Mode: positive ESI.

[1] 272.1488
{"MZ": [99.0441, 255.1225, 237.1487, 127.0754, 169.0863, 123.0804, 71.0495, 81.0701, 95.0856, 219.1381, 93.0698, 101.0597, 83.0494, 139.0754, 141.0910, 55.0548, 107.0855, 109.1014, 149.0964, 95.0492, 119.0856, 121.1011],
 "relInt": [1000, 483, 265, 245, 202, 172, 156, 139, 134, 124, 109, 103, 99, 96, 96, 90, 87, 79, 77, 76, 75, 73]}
Best ion formula, uncertain: C13H22NO5+. RT = 3.1 min.
Peak formulas, by exact mass: 55.0548: C4H7+; 71.0495: C4H7O+; 81.0701: C6H9+ loss of C7H13NO5; 83.0494: C5H7O+ loss of C8H15NO4; 93.0698: C7H9+ loss of C6H13NO5; 95.0492: C6H7O+ loss of C7H15NO4; 95.0856: C7H11+ loss of C6H11NO5; 99.0441: C5H7O2+ loss of C8H15NO3; 101.0597: C5H9O2+ loss of C8H13NO3; 107.0855: C8H11+ loss of C5H11NO5; 109.1014: C8H13+ loss of C5H9NO5; 119.0856: C9H11+ loss of C4H11NO5; 127.0754: C7H11O2+ loss of C6H11NO3; 139.0754: C8H11O2+ loss of C5H11NO3; 141.0910: C8H13O2+ loss of C5H9NO3; 149.0964: C10H13O+ loss of C3H9NO4; 169.0863: C9H13O3+ loss of C4H9NO2; 255.1225: C13H19O5+ loss of NH3

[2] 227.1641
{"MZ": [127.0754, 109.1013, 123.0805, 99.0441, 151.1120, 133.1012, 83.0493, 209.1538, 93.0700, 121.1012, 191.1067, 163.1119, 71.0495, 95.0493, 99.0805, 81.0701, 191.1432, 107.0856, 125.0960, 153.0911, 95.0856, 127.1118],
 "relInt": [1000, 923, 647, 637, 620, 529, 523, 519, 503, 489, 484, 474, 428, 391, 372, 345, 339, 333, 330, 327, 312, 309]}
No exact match. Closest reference: 7-methylidene-10-oxo-4-propan-2-ylundec-5-enoic acid, C=C(C=CC(CCC(=O)O)C(C)C)CCC(C)=O ([M+H]+ 253.1798), shifted by -26.0157 (-C2H2). Ion C13H23O3+, neutral C13H22O3. The scaffold is a hypothesis. RT = 3.1 min.
Peak formulas, by exact mass: 71.0495: C4H7O+ loss of C9H16O2; 81.0701: C6H9+ loss of C7H14O3; 83.0493: C5H7O+ loss of C8H16O2; 93.0700: C7H9+ loss of C6H14O3; 95.0493: C6H7O+ loss of C7H16O2; 95.0856: C7H11+ loss of C6H12O3; 99.0441: C5H7O2+ loss of C8H16O; 107.0856: C8H11+ loss of C5H12O3; 109.1013: C8H13+ loss of C5H10O3; 127.0754: C7H11O2+ loss of C6H12O; 127.1118: C8H15O+ loss of C5H8O2; 151.1120: C10H15O+ loss of C3H8O2; 153.0911: C9H13O2+ loss of C4H10O; 163.1119: C11H15O+ loss of C2H8O2; 191.1432: C13H19O+ loss of 2 H2O; 209.1538: C13H21O2+ loss of H2O

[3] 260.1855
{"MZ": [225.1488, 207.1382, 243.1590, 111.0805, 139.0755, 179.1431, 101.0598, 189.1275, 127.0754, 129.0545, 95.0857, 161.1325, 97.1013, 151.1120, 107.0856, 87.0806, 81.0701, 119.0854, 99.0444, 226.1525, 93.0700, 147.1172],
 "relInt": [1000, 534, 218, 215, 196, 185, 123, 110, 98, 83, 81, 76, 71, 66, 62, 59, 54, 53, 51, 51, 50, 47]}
C13H26NO4+; most likely C13H22O4 as [M+NH4]+. No structure assigned. RT = 3.1 min.
Peak formulas, by exact mass: 81.0701: C6H9+ loss of C7H17NO4; 87.0806: C5H11O+ loss of C8H15NO3; 93.0700: C7H9+ loss of C6H17NO4; 95.0857: C7H11+ loss of C6H15NO4; 97.1013: C7H13+ loss of C6H13NO4; 99.0444: C5H7O2+ loss of C8H19NO2; 101.0598: C5H9O2+ loss of C8H17NO2; 107.0856: C8H11+ loss of C5H15NO4; 111.0805: C7H11O+ loss of C6H15NO3; 119.0854: C9H11+ loss of C4H15NO4; 127.0754: C7H11O2+ loss of C6H15NO2; 129.0545: C6H9O3+ loss of C7H17NO; 139.0755: C8H11O2+ loss of C5H15NO2; 147.1172: C11H15+ loss of C2H11NO4; 151.1120: C10H15O+ loss of C3H11NO3; 161.1325: C12H17+ loss of CH9NO4; 179.1431: C12H19O+ loss of CH7NO3; 189.1275: C13H17O+ loss of H9NO3; 207.1382: C13H19O2+ loss of 2 H2O + NH3; 225.1488: C13H21O3+ loss of H2O + NH3; 243.1590: C13H23O4+ loss of NH3

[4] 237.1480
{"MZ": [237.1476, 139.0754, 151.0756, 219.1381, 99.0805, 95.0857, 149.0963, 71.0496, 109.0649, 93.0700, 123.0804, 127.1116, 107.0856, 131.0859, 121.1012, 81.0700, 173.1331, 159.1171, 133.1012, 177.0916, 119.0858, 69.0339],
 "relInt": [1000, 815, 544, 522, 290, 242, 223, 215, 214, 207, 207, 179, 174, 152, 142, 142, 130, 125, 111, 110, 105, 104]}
Ion formula C14H21O3+; adduct and structure open. RT = 3.1 min.
Peak formulas, by exact mass: 69.0339: C4H5O+ loss of C10H16O2; 71.0496: C4H7O+ loss of C10H14O2; 81.0700: C6H9+ loss of C8H12O3; 93.0700: C7H9+ loss of C7H12O3; 95.0857: C7H11+ loss of C7H10O3; 99.0805: C6H11O+ loss of C8H10O2; 107.0856: C8H11+ loss of C6H10O3; 109.0649: C7H9O+ loss of C7H12O2; 119.0858: C9H11+ loss of C5H10O3; 127.1116: C8H15O+ loss of C6H6O2; 131.0859: C10H11+ loss of C4H10O3; 139.0754: C8H11O2+ loss of C6H10O; 149.0963: C10H13O+ loss of C4H8O2; 151.0756: C9H11O2+ loss of C5H10O; 159.1171: C12H15+ loss of C2H6O3; 173.1331: C13H17+ loss of CH2O2 + H2O; 177.0916: C11H13O2+ loss of C3H8O; 219.1381: C14H19O2+ loss of H2O; 237.1476: C14H21O3+ precursor

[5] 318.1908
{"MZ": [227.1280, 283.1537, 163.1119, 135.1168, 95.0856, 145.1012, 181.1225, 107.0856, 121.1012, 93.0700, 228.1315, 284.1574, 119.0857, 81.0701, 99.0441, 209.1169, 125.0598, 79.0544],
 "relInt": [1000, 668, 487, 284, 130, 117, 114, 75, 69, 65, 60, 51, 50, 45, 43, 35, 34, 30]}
C15H28NO6+; most likely C15H24O6 as [M+NH4]+. No structure assigned. RT = 3.1 min.
Peak formulas, by exact mass: 81.0701: C6H9+; 93.0700: C7H9+; 95.0856: C7H11+; 99.0441: C5H7O2+; 107.0856: C8H11+; 119.0857: C9H11+ loss of C6H17NO6; 135.1168: C10H15+ loss of C5H13NO6; 145.1012: C11H13+ loss of C4H15NO6; 163.1119: C11H15O+ loss of C4H13NO5; 181.1225: C11H17O2+ loss of C4H11NO4; 227.1280: C12H19O4+ loss of C3H9NO2; 283.1537: C15H23O5+ loss of H2O + NH3

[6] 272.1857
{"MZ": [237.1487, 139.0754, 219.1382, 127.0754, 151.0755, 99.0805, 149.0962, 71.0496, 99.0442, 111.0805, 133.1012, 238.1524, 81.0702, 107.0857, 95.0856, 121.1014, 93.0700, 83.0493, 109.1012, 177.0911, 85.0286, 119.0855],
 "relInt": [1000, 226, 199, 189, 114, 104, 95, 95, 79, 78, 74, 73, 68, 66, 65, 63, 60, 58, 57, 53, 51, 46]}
C14H26NO4+; most likely C14H22O4 as [M+NH4]+. No structure assigned. RT = 3.1 min.
Peak formulas, by exact mass: 71.0496: C4H7O+; 81.0702: C6H9+ loss of C8H17NO4; 83.0493: C5H7O+ loss of C9H19NO3; 85.0286: C4H5O2+ loss of C10H21NO2; 93.0700: C7H9+ loss of C7H17NO4; 95.0856: C7H11+ loss of C7H15NO4; 99.0442: C5H7O2+ loss of C9H19NO2; 99.0805: C6H11O+ loss of C8H15NO3; 107.0857: C8H11+ loss of C6H15NO4; 109.1012: C8H13+ loss of C6H13NO4; 111.0805: C7H11O+ loss of C7H15NO3; 119.0855: C9H11+ loss of C5H15NO4; 127.0754: C7H11O2+ loss of C7H15NO2; 139.0754: C8H11O2+ loss of C6H15NO2; 149.0962: C10H13O+ loss of C4H13NO3; 177.0911: C11H13O2+ loss of C3H13NO2; 219.1382: C14H19O2+ loss of 2 H2O + NH3; 237.1487: C14H21O3+ loss of H2O + NH3
Candidates for C14H22O4 [M+NH4]+, with the chance of each: 0.15 tetradecane-2,5,8,11-tetrone, CCCC(=O)CCC(=O)CCC(=O)CCC(C)=O; 0.85 not listed

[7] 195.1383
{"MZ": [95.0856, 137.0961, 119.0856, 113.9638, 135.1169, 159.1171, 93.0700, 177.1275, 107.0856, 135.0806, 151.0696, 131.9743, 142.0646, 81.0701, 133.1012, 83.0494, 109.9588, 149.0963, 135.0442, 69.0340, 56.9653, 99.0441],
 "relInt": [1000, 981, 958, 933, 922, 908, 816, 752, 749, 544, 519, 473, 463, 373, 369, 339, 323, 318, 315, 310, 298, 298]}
Ion formula C12H19O2+; adduct and structure open. RT = 3.1 min.
Peak formulas, by exact mass: 69.0340: C4H5O+ loss of C8H14O; 81.0701: C6H9+ loss of C6H10O2; 83.0494: C5H7O+ loss of C7H12O; 93.0700: C7H9+ loss of C5H10O2; 95.0856: C7H11+ loss of C5H8O2; 99.0441: C5H7O2+ loss of C7H12; 107.0856: C8H11+ loss of C4H8O2; 119.0856: C9H11+ loss of C3H8O2; 135.0806: C9H11O+ loss of C3H8O; 135.1169: C10H15+ loss of C2H4O2; 137.0961: C9H13O+ loss of C3H6O; 149.0963: C10H13O+ loss of C2H6O; 159.1171: C12H15+ loss of 2 H2O; 177.1275: C12H17O+ loss of H2O

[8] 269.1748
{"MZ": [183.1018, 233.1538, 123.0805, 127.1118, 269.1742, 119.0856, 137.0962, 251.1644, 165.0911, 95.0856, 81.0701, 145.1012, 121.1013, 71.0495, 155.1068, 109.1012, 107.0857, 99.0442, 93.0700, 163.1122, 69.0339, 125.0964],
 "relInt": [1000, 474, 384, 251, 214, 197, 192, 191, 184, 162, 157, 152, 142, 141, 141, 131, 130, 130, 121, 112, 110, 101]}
Ion formula C15H25O4+; adduct and structure open. RT = 3.1 min.
Peak formulas, by exact mass: 69.0339: C4H5O+; 71.0495: C4H7O+ loss of C11H18O3; 81.0701: C6H9+ loss of C9H16O4; 93.0700: C7H9+ loss of C8H16O4; 95.0856: C7H11+ loss of C8H14O4; 99.0442: C5H7O2+ loss of C10H18O2; 107.0857: C8H11+ loss of C7H14O4; 109.1012: C8H13+ loss of C7H12O4; 119.0856: C9H11+ loss of C6H14O4; 127.1118: C8H15O+ loss of C7H10O3; 137.0962: C9H13O+ loss of C6H12O3; 145.1012: C11H13+ loss of C4H12O4; 155.1068: C9H15O2+ loss of C6H10O2; 163.1122: C11H15O+ loss of C4H10O3; 165.0911: C10H13O2+ loss of C5H12O2; 183.1018: C10H15O3+ loss of C5H10O; 233.1538: C15H21O2+ loss of 2 H2O; 251.1644: C15H23O3+ loss of H2O; 269.1742: C15H25O4+ precursor

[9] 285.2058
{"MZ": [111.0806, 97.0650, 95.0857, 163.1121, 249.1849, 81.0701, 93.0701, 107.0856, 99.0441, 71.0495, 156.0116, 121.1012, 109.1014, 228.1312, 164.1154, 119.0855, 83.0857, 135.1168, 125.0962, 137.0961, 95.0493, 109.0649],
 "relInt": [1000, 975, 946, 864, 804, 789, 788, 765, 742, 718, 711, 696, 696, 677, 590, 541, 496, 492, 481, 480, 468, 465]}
Ion formula C16H29O4+; adduct and structure open. RT = 3.1 min.
Peak formulas, by exact mass: 71.0495: C4H7O+; 81.0701: C6H9+; 83.0857: C6H11+; 93.0701: C7H9+ loss of C9H20O4; 95.0493: C6H7O+ loss of C10H22O3; 95.0857: C7H11+ loss of C9H18O4; 97.0650: C6H9O+ loss of C10H20O3; 99.0441: C5H7O2+ loss of C11H22O2; 107.0856: C8H11+ loss of C8H18O4; 109.0649: C7H9O+ loss of C9H20O3; 109.1014: C8H13+ loss of C8H16O4; 111.0806: C7H11O+ loss of C9H18O3; 119.0855: C9H11+ loss of C7H18O4; 135.1168: C10H15+ loss of C6H14O4; 137.0961: C9H13O+ loss of C7H16O3; 249.1849: C16H25O2+ loss of 2 H2O

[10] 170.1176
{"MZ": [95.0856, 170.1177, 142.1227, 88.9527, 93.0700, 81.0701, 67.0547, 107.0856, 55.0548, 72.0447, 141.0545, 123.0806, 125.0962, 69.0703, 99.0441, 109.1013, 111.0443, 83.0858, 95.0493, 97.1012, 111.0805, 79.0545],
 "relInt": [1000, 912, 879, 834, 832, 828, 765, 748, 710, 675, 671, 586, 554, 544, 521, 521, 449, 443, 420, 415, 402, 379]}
Ion formula C9H16NO2+; adduct and structure open. Possibly formed in the source. RT = 3.1 min.
Peak formulas, by exact mass: 55.0548: C4H7+ loss of C5H9NO2; 67.0547: C5H7+ loss of C4H9NO2; 69.0703: C5H9+ loss of C4H7NO2; 79.0545: C6H7+ loss of C3H9NO2; 81.0701: C6H9+ loss of C3H7NO2; 83.0858: C6H11+ loss of C3H5NO2; 93.0700: C7H9+ loss of C2H7NO2; 95.0493: C6H7O+ loss of C3H9NO; 95.0856: C7H11+ loss of C2H5NO2; 97.1012: C7H13+ loss of C2H3NO2; 99.0441: C5H7O2+ loss of C4H9N; 107.0856: C8H11+ loss of CH5NO2; 109.1013: C8H13+ loss of CH3NO2; 111.0443: C6H7O2+ loss of C3H9N; 111.0805: C7H11O+ loss of C2H5NO; 170.1177: C9H16NO2+ precursor

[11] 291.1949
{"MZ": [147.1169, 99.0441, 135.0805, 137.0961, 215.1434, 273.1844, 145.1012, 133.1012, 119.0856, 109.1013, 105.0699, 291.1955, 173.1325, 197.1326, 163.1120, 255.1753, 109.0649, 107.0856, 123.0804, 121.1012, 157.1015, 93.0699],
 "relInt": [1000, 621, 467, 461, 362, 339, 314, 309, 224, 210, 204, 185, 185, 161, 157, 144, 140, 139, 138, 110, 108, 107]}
Ion formula C18H27O3+; adduct and structure open. RT = 3.2 min.
Peak formulas, by exact mass: 93.0699: C7H9+ loss of C11H18O3; 99.0441: C5H7O2+ loss of C13H20O; 105.0699: C8H9+ loss of C10H18O3; 107.0856: C8H11+ loss of C10H16O3; 109.0649: C7H9O+ loss of C11H18O2; 109.1013: C8H13+ loss of C10H14O3; 119.0856: C9H11+ loss of C9H16O3; 135.0805: C9H11O+ loss of C9H16O2; 137.0961: C9H13O+ loss of C9H14O2; 145.1012: C11H13+ loss of C7H14O3; 147.1169: C11H15+ loss of C7H12O3; 157.1015: C12H13+ loss of C6H14O3; 163.1120: C11H15O+ loss of C7H12O2; 173.1325: C13H17+ loss of C5H10O3; 197.1326: C15H17+ loss of C3H10O3; 215.1434: C15H19O+ loss of C3H8O2; 255.1753: C18H23O+ loss of 2 H2O; 273.1844: C18H25O2+ loss of H2O; 291.1955: C18H27O3+ precursor

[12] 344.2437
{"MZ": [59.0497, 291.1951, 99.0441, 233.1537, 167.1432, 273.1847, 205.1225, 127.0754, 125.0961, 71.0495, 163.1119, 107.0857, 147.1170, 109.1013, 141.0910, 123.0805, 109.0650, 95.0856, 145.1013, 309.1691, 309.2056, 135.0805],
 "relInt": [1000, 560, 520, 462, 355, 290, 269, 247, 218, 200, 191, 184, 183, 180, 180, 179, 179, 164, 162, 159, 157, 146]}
C18H34NO5+; most likely C18H30O5 as [M+NH4]+. No structure assigned. RT = 3.2 min.
Peak formulas, by exact mass: 59.0497: C3H7O+; 71.0495: C4H7O+; 95.0856: C7H11+; 99.0441: C5H7O2+; 107.0857: C8H11+; 109.0650: C7H9O+; 109.1013: C8H13+; 127.0754: C7H11O2+; 135.0805: C9H11O+; 141.0910: C8H13O2+; 145.1013: C11H13+ loss of C7H21NO5; 147.1170: C11H15+ loss of C7H19NO5; 163.1119: C11H15O+ loss of C7H19NO4; 167.1432: C11H19O+ loss of C7H15NO4; 233.1537: C15H21O2+ loss of C3H13NO3; 273.1847: C18H25O2+ loss of H9NO3; 291.1951: C18H27O3+ loss of 2 H2O + NH3; 309.2056: C18H29O4+ loss of H2O + NH3

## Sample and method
Sample origin: Homo sapiens
MS platform: Q Exactive
Method: C18 positive ESI, Q Exactive
Material: arm skin
Clinical group: healthy
Extract: ethanol-water (9:1)
Title: Amerindians UrbanizationGradient
Repository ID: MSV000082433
